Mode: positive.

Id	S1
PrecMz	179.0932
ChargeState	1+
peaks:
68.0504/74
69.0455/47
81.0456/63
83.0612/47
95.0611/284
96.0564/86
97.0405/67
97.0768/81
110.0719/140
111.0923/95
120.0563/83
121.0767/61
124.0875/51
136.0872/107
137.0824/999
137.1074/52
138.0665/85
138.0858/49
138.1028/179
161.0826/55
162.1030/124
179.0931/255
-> Ion formula C8H11N4O+; adduct and structure open. Retention time: 7.4 min.
Fragment ions: m/z 179.0931 C8H11N4O+ precursor | m/z 161.0826 C8H9N4+ (H2O lost) | m/z 138.0665 C6H8N3O+ (C2H3N lost) | m/z 137.0824 C6H9N4+ (C2H2O lost) | m/z 136.0872 C7H10N3+ (HNCO lost) | m/z 124.0875 C6H10N3+ (C2HNO lost) | m/z 121.0767 C7H9N2+ (CH2N2O lost) | m/z 120.0563 C6H6N3+ (C2H5NO lost) | m/z 111.0923 C6H11N2+ (C2N2O lost) | m/z 110.0719 C5H8N3+ (C3H3NO lost) | m/z 97.0768 C5H9N2+ (C3H2N2O lost) | m/z 97.0405 C4H5N2O+ (C4H6N2 lost) | m/z 96.0564 C4H6N3+ (C4H5NO lost) | m/z 95.0611 C5H7N2+ (C3H4N2O lost) | m/z 83.0612 C4H7N2+ (C4H4N2O lost) | m/z 81.0456 C4H5N2+ (C4H6N2O lost) | m/z 69.0455 C3H5N2+ | m/z 68.0504 C4H6N+

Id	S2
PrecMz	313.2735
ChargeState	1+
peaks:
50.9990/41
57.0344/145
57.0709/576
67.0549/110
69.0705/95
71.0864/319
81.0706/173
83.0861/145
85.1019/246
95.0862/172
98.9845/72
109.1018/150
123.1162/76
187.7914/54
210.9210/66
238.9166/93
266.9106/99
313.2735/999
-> Ion formula C19H37O3+; adduct and structure open. Retention time: 4.4 min.
Fragment ions: m/z 313.2735 C19H37O3+ precursor | m/z 123.1162 C9H15+ | m/z 109.1018 C8H13+ | m/z 95.0862 C7H11+ | m/z 85.1019 C6H13+ | m/z 83.0861 C6H11+ | m/z 81.0706 C6H9+ | m/z 71.0864 C5H11+ | m/z 69.0705 C5H9+ | m/z 67.0549 C5H7+ | m/z 57.0709 C4H9+ | m/z 57.0344 C3H5O+

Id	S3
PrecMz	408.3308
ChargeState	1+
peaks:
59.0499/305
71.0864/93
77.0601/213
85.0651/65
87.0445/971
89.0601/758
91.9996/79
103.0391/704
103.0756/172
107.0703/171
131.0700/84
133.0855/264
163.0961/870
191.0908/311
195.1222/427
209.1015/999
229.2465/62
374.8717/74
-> Likely formula C21H42O6 ([M+NH4]+, ion C21H46NO6+). Retention time: 5.6 min.
Candidates for C21H42O6 [M+NH4]+, with the chance of each: 0.30 2-[2-[2-(2-tridecoxyethoxy)ethoxy]ethoxy]acetic acid, CCCCCCCCCCCCCOCCOCCOCCOCC(=O)O | 0.70 other
Fragment ions: m/z 209.1015 C8H17O6+ | m/z 195.1222 C8H19O5+ | m/z 163.0961 C7H15O4+ | m/z 131.0700 C6H11O3+ | m/z 107.0703 C4H11O3+ | m/z 103.0756 C5H11O2+ | m/z 103.0391 C4H7O3+ | m/z 87.0445 C4H7O2+ | m/z 85.0651 C5H9O+ | m/z 77.0601 C3H9O2+ | m/z 71.0864 C5H11+ | m/z 59.0499 C3H7O+

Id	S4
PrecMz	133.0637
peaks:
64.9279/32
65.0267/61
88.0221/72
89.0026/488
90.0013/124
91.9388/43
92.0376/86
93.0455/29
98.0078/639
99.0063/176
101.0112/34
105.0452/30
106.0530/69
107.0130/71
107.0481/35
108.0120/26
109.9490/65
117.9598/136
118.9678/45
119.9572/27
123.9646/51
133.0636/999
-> Not annotated. Retention time: 7.0 min.

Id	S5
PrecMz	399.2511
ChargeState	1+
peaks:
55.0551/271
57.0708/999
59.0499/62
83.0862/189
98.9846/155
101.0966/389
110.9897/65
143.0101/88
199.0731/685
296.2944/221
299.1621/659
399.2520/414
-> Ion formula C18H40O7P+; adduct and structure open. Retention time: 4.7 min.
Fragment ions: m/z 399.2520 C18H40O7P+ precursor | m/z 299.1621 C12H28O6P+ | m/z 199.0731 C6H16O5P+ | m/z 143.0101 C2H8O5P+ | m/z 101.0966 C6H13O+ | m/z 98.9846 H4O4P+ | m/z 83.0862 C6H11+ | m/z 59.0499 C3H7O+ | m/z 57.0708 C4H9+ | m/z 55.0551 C4H7+

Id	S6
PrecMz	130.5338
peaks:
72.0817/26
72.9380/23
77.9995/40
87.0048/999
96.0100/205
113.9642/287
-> No annotation. Retention time: 6.7 min.

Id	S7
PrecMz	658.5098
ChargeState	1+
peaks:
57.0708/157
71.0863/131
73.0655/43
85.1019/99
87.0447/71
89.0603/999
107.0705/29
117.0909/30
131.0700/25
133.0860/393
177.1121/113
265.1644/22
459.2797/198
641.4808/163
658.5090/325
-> Level 3: related to the [M+NH4]+ ion of Polidocanol, CCCCCCCCCCCCOCCOCCOCCOCCOCCOCCOCCOCCOCCO, with +C3H6O (+58.0419 Da). So [M+NH4]+ of C33H68O11. The scaffold is a hypothesis. Retention time: 5.7 min.
Fragment ions: m/z 658.5090 C33H72NO11+ precursor | m/z 265.1644 C12H25O6+ | m/z 177.1121 C8H17O4+ | m/z 133.0860 C6H13O3+ | m/z 131.0700 C6H11O3+ | m/z 117.0909 C6H13O2+ | m/z 107.0705 C4H11O3+ | m/z 89.0603 C4H9O2+ | m/z 87.0447 C4H7O2+ | m/z 85.1019 C6H13+ | m/z 73.0655 C4H9O+ | m/z 71.0863 C5H11+ | m/z 57.0708 C4H9+

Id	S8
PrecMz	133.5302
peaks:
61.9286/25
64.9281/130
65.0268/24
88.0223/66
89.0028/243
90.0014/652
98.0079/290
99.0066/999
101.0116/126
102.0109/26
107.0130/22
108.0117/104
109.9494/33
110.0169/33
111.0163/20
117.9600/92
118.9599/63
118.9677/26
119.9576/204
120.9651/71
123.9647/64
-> Unknown. Retention time: 6.7 min.

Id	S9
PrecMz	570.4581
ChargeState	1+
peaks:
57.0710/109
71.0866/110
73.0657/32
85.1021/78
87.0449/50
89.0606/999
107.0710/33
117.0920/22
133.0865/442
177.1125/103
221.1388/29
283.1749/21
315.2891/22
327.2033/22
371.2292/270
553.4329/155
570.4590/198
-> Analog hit: Polidocanol | CCCCCCCCCCCCOCCOCCOCCOCCOCCOCCOCCOCCOCCO | [M+NH4]+ | delta -30.0106 | -CH2O. Ion C29H64NO9+, neutral C29H60O9. The scaffold is a hypothesis. Retention time: 5.7 min.
Fragment ions: m/z 570.4590 C29H64NO9+ precursor | m/z 553.4329 C29H61O9+ (NH3 lost) | m/z 327.2033 C14H31O8+ | m/z 283.1749 C12H27O7+ | m/z 221.1388 C10H21O5+ | m/z 177.1125 C8H17O4+ | m/z 133.0865 C6H13O3+ | m/z 117.0920 C6H13O2+ | m/z 107.0710 C4H11O3+ | m/z 89.0606 C4H9O2+ | m/z 87.0449 C4H7O2+ | m/z 85.1021 C6H13+ | m/z 73.0657 C4H9O+ | m/z 71.0866 C5H11+

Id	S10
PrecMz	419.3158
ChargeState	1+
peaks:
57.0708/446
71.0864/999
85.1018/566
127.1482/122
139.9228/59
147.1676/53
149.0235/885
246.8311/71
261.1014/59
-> Formula only (level 4): C26H42O4, [M+H]+. Retention time: 7.1 min.
Fragment ions: m/z 149.0235 C8H5O3+ | m/z 127.1482 C9H19+ | m/z 85.1018 C6H13+ | m/z 71.0864 C5H11+ | m/z 57.0708 C4H9+

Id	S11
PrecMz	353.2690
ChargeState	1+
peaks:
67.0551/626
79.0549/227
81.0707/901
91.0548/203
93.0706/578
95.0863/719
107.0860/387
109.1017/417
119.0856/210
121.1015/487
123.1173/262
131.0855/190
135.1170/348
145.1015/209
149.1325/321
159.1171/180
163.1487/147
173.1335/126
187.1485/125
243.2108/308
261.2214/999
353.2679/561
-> Ion formula C21H37O4+; adduct and structure open. Retention time: 4.5 min.
Fragment ions: m/z 353.2679 C21H37O4+ precursor | m/z 261.2214 C18H29O+ (C3H8O3 lost) | m/z 243.2108 C18H27+ | m/z 187.1485 C14H19+ | m/z 173.1335 C13H17+ | m/z 163.1487 C12H19+ | m/z 159.1171 C12H15+ | m/z 149.1325 C11H17+ | m/z 145.1015 C11H13+ | m/z 135.1170 C10H15+ | m/z 131.0855 C10H11+ | m/z 123.1173 C9H15+ | m/z 121.1015 C9H13+ | m/z 119.0856 C9H11+ | m/z 109.1017 C8H13+ | m/z 107.0860 C8H11+ | m/z 95.0863 C7H11+ | m/z 93.0706 C7H9+ | m/z 91.0548 C7H7+ | m/z 81.0707 C6H9+ | m/z 79.0549 C6H7+ | m/z 67.0551 C5H7+

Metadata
Species: Solanum tuberosum
MS platform: Orbitrap
Study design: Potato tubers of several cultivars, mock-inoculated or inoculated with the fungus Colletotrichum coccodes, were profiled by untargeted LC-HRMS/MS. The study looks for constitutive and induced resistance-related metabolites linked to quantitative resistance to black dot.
Material: tuber skin (periderm)
Extract: methanol with 1% acetic acid
MassIVE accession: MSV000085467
